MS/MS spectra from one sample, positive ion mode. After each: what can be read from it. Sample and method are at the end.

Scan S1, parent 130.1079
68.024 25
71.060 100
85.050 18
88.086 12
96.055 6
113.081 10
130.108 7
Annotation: C4H12N5+; most likely C4H11N5 as [M+H]+. No structure assigned. Class: Organonitrogen compounds. Elutes at 0.3 min.
Peak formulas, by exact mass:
- 71.060 C3H7N2+ (CH5N3 lost)
- 88.086 C3H10N3+ (CH2N2 lost)
- 113.081 C4H9N4+ (NH3 lost)
- 130.108 C4H12N5+ (precursor)

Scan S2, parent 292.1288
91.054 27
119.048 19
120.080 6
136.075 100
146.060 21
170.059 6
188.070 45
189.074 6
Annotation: Composition C14H18N3O4+; not identified further. Class: Carboxylic acids and derivatives. Elutes at 1.3 min.
Peak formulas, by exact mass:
- 91.054 C7H7+
- 119.048 C8H7O+
- 120.080 C8H10N+
- 136.075 C8H10NO+
- 146.060 C9H8NO+
- 170.059 C11H8NO+
- 188.070 C11H10NO2+
Candidates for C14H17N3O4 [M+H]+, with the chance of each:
- NC(CO)C(=O)NC(Cc1c[nH]c2ccccc12)C(=O)O (0.30)
- Trp-Ser, NC(Cc1c[nH]c2ccccc12)C(=O)NC(CO)C(=O)O (0.03)
- other (0.67)

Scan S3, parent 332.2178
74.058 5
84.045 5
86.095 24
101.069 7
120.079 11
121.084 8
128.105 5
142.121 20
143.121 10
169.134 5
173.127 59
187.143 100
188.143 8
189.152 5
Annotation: C15H30N3O5+; most likely C15H29N3O5 as [M+H]+. No structure assigned. Elutes at 2.2 min.
Peak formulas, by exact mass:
- 84.045 C4H6NO+
- 86.095 C5H12N+
- 120.079 C8H10N+
- 142.121 C8H16NO+
- 173.127 C8H17N2O2+
- 187.143 C9H19N2O2+
- 188.143 C13H18N+
Candidates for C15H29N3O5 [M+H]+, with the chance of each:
- Thr-Ile-Val, CCC(C)C(NC(=O)C(N)C(C)O)C(=O)NC(C(=O)O)C(C)C (0.04)
- Thr-Leu-Val, CC(C)CC(NC(=O)C(N)C(C)O)C(=O)NC(C(=O)O)C(C)C (0.04)
- Thr-Val-Ile, CCC(C)C(NC(=O)C(NC(=O)C(N)C(C)O)C(C)C)C(=O)O (0.03)
- other (0.89)

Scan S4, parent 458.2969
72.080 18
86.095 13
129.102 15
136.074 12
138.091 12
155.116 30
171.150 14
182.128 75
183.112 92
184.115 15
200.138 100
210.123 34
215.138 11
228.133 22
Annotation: C21H40N5O6+; most likely C21H39N5O6 as [M+H]+. No structure assigned. Elutes at 3.0 min.
Peak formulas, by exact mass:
- 72.080 C4H10N+
- 86.095 C5H12N+
- 129.102 C6H13N2O+
- 136.074 C8H10NO+
- 138.091 C8H12NO+
- 182.128 C9H16N3O+
- 183.112 C9H15N2O2+
- 200.138 C9H18N3O2+
- 210.123 C12H18O3+•
- 215.138 C10H19N2O3+
- 228.133 C10H18N3O3+
Candidates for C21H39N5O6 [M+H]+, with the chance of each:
- CC(C)CC(NC(=O)C(NC(=O)C(NC(=O)C(N)CCC(N)=O)C(C)C)C(C)C)C(=O)O (in silico) (0.11)
- CCC(C)C(NC(=O)C(NC(=O)C(NC(=O)C(N)CCC(N)=O)C(C)C)C(C)C)C(=O)O (in silico) (0.07)
- other (0.82)

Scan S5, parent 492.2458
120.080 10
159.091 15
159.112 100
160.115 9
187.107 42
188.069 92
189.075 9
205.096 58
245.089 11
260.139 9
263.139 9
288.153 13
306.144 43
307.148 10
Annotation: C23H34N5O7+; most likely C23H33N5O7 as [M+H]+. No structure assigned. Elutes at 3.0 min.
Peak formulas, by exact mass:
- 120.080 C8H10N+
- 159.091 C10H11N2+
- 159.112 C7H15N2O2+
- 187.107 C8H15N2O3+
- 188.069 C11H10NO2+
- 205.096 C11H13N2O2+
- 263.139 C14H19N2O3+
- 288.153 C12H22N3O5+
- 306.144 C15H20N3O4+
Candidates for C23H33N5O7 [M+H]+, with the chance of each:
- CC(C)C(NC(=O)C(N)CO)C(=O)NC(C(=O)NC(Cc1c[nH]c2ccccc12)C(=O)O)C(C)O (in silico) (0.21)
- other (0.79)

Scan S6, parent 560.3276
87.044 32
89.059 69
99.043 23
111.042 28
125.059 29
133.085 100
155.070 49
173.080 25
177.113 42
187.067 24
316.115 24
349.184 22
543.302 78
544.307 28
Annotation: Composition C24H50NO13+; not identified further. Elutes at 3.2 min.
Peak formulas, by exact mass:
- 87.044 C4H7O2+
- 89.059 C4H9O2+
- 99.043 C5H7O2+
- 125.059 C7H9O2+
- 133.085 C6H13O3+
- 155.070 C8H11O3+
- 173.080 C8H13O4+
- 177.113 C11H15NO+•

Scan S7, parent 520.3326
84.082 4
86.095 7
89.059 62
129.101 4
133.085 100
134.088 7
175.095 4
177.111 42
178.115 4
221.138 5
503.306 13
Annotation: Composition C22H50NO12+; not identified further. Class: Organooxygen compounds. Elutes at 3.2 min.
Peak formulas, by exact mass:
- 89.059 C4H9O2+
- 133.085 C6H13O3+
- 175.095 C8H15O4+
- 177.111 C8H17O4+

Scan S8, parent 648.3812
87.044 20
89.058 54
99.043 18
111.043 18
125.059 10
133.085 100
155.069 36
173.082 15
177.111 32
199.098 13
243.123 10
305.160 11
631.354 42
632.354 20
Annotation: C28H58NO15+; most likely C28H54O15 as [M+NH4]+. No structure assigned. Elutes at 3.3 min.
Peak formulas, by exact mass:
- 87.044 C4H7O2+
- 89.058 C4H9O2+
- 99.043 C5H7O2+
- 111.043 C6H7O2+
- 125.059 C7H9O2+
- 133.085 C6H13O3+
- 155.069 C8H11O3+
- 173.082 C11H11NO+•
- 177.111 C8H17O4+
- 199.098 C13H13NO+•
- 305.160 C17H23NO4+•
Candidates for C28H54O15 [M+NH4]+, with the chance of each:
- OCCOCCOCCOCCOCCOCCOC1COC2C(OCCOCCOCCOCCOCCO)COC12 (in silico) (0.08)
- O=C(O)CCCCC(=O)OCCOCCOCCOCCOCCOCCOCCOCCOCCOCCOCCO (0.05)
- other (0.87)

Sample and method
Organism or sample type: Homo sapiens
Mass spectrometer: maXis
Preparation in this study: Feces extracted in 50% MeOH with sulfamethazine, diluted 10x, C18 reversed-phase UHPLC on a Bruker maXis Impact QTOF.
Study design: Fecal samples from people with HIV who use opioids and methamphetamine were profiled by untargeted metabolomics. Each sample was run with and without a buffer, alongside blanks and standard mixes. The design mainly compares the two preparations.
Sample: treatment: no buffer; clinical group: HIV infection with opioid and methamphetamine addiction; material: feces; extract: 50% methanol; method: C18 RP-UHPLC, Bruker maXis Impact
Dataset: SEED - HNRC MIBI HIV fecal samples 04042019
